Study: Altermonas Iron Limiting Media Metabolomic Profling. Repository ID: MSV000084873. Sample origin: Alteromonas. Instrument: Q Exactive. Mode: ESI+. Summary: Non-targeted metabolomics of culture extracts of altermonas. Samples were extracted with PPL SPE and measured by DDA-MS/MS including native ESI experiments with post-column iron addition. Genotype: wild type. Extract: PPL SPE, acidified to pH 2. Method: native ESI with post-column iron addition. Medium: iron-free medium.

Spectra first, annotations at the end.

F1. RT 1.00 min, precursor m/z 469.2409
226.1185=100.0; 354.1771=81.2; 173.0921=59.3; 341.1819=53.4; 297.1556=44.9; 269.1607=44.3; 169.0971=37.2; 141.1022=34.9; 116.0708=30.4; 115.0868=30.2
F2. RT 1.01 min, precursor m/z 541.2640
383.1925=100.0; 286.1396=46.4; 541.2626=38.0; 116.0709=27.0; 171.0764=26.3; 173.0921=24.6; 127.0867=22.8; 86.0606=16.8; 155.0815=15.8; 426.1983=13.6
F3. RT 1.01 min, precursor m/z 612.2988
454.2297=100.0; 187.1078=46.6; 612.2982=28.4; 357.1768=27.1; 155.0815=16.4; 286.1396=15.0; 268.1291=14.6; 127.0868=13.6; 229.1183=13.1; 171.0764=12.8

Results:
F1 (469.2409): C20H33N6O7+; most likely C20H32N6O7 as [M+H]+. No structure assigned.
Peaks:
  354.1771 C15H24N5O5+
  341.1819 C15H25N4O5+
  297.1556 C13H21N4O4+
  226.1185 C10H16N3O3+
  173.0921 C7H13N2O3+
  169.0971 C8H13N2O2+
  141.1022 C7H13N2O+
  116.0708 C5H10NO2+
  115.0868 C5H11N2O+
Ranked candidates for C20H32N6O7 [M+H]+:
  CC(N)C(=O)NCC(=O)N1CCCC1C(=O)NC(C)C(=O)NCC(=O)N1CCCC1C(=O)O (in silico) (21%)
  other (79%)
F2 (541.2640): C23H37N6O9+; most likely C23H36N6O9 as [M+H]+. No structure assigned. Likely class: Polypeptides. Confidence 0.95.
Peaks:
  541.2626 C23H37N6O9+ (precursor)
  426.1983 C18H28N5O7+
  383.1925 C17H27N4O6+
  286.1396 C12H20N3O5+
  173.0921 C7H13N2O3+
  171.0764 C7H11N2O3+
  155.0815 C7H11N2O2+
  127.0867 C6H11N2O+
  116.0709 C5H10NO2+
  86.0606 C4H8NO+
F3 (612.2988): C26H42N7O10+; most likely C26H41N7O10 as [M+H]+. No structure assigned.
Peaks:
  612.2982 C26H42N7O10+ (precursor)
  454.2297 C20H32N5O7+
  286.1396 C12H20N3O5+
  268.1291 C12H18N3O4+
  229.1183 C10H17N2O4+
  187.1078 C8H15N2O3+
  171.0764 C7H11N2O3+
  155.0815 C7H11N2O2+
  127.0868 C6H11N2O+
